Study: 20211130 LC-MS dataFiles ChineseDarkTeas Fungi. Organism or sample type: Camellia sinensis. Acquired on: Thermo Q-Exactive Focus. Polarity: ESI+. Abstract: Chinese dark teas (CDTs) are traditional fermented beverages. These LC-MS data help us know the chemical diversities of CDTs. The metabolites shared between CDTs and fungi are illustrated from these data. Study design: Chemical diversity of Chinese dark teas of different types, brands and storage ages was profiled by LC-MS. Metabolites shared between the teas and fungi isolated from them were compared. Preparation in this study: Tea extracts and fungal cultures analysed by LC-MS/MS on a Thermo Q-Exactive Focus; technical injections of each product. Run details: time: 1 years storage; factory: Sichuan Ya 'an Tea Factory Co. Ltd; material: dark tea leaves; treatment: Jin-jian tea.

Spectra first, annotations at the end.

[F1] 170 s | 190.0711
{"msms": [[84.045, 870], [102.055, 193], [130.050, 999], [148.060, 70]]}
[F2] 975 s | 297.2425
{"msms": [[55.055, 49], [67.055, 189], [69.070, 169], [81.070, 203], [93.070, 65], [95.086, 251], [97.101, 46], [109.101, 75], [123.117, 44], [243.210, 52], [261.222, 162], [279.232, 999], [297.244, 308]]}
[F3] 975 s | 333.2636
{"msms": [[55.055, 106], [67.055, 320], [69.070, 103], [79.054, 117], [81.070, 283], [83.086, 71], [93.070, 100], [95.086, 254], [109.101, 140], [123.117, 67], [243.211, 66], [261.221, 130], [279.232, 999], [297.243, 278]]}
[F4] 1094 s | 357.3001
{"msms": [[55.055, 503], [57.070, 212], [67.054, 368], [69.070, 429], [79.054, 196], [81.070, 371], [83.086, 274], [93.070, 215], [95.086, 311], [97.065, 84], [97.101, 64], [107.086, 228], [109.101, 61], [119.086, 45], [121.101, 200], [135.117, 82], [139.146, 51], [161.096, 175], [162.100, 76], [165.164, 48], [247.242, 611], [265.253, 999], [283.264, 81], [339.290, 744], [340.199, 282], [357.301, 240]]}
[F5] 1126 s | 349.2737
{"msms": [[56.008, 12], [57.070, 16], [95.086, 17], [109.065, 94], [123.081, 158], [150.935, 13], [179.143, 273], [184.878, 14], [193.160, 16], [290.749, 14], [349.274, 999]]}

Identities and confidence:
F1 (190.0711): Likely formula C7H11NO5 ([M+H]+, ion C7H12NO5+). Class: Carboxylic acids and derivatives.
Possible structures for C7H11NO5 [M+H]+ (probability): N-acetyl-dl-glutamic acid, CC(=O)NC(CCC(=O)O)C(=O)O, p=48%; something else, p=52%
Assigned peaks: 84.045 = C4H6NO+; 102.055 = C4H8NO2+ (C3H4O3 lost); 130.050 = C5H8NO3+ (C2H4O2 lost); 148.060 = C5H10NO4+ (C2H2O lost)
F2 (297.2425): Level 3: related to FA 18:3;O2, with +H2 -O (-13.9793 Da). 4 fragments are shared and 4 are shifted. Ion C18H33O3+, neutral C18H32O3. Treat the relationship as a lead only. Co-elutes with F3, which gives this ion as a fragment: possibly formed in the source.
Assigned peaks: 81.070 = C6H9+; 93.070 = C7H9+; 95.086 = C7H11+; 97.101 = C7H13+; 109.101 = C8H13+; 123.117 = C9H15+; 261.222 = C18H29O+ (2 H2O lost); 279.232 = C18H31O2+ (H2O lost); 297.244 = precursor
F3 (333.2636): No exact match. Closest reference: 13,14-dihydro Prostaglandin F1-alpha, CCCCCC(O)CCC1C(O)CC(O)C1CCCCCCC(=O)O ([M+H]+ 359.2792), shifted by -26.0157 (-C2H2). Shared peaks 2, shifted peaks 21. Ion C18H37O5+, neutral C18H36O5. Reads as C2H2 fewer. The link is tentative.
Assigned peaks: 55.055 = C4H7+; 67.055 = C5H7+; 69.070 = C5H9+; 79.054 = C6H7+; 81.070 = C6H9+; 83.086 = C6H11+; 93.070 = C7H9+; 95.086 = C7H11+; 109.101 = C8H13+; 123.117 = C9H15+; 243.211 = C18H27+ (H10O5 lost); 261.221 = C18H29O+ (H8O4 lost); 279.232 = C18H31O2+ (3 H2O lost); 297.243 = C18H33O3+ (2 H2O lost)
F4 (357.3001): Composition C21H41O4+; not identified further. Class: Glycerolipids.
Assigned peaks: 55.055 = C4H7+; 57.070 = C4H9+; 67.054 = C5H7+; 69.070 = C5H9+; 79.054 = C6H7+; 81.070 = C6H9+; 83.086 = C6H11+; 93.070 = C7H9+; 95.086 = C7H11+; 97.065 = C6H9O+; 97.101 = C7H13+; 107.086 = C8H11+; 109.101 = C8H13+; 119.086 = C9H11+; 121.101 = C9H13+; 135.117 = C10H15+; 161.096 = C11H13O+; 165.164 = C12H21+; 247.242 = C18H31+; 265.253 = C18H33O+ (C3H8O3 lost); 283.264 = C18H35O2+ (C3H6O2 lost); 339.290 = C21H39O3+ (H2O lost); 357.301 = precursor
F5 (349.2737): Likely formula C22H36O3 ([M+H]+, ion C22H37O3+).
Possible structures for C22H36O3 [M+H]+ (probability): 12,15-Epoxy-13,14-dimethyleicosa-10,12,14-trienoic acid, CCCCCc1oc(C=CCCCCCCCCC(=O)O)c(C)c1C, p=50%; 10-(4-octylfuran-3-yl)dec-8-enoic acid, CCCCCCCCc1cocc1CC=CCCCCCCC(=O)O, p=4%; something else, p=46%
Assigned peaks: 57.070 = C4H9+; 95.086 = C7H11+; 109.065 = C7H9O+; 123.081 = C8H11O+; 179.143 = C12H19O+; 349.274 = precursor
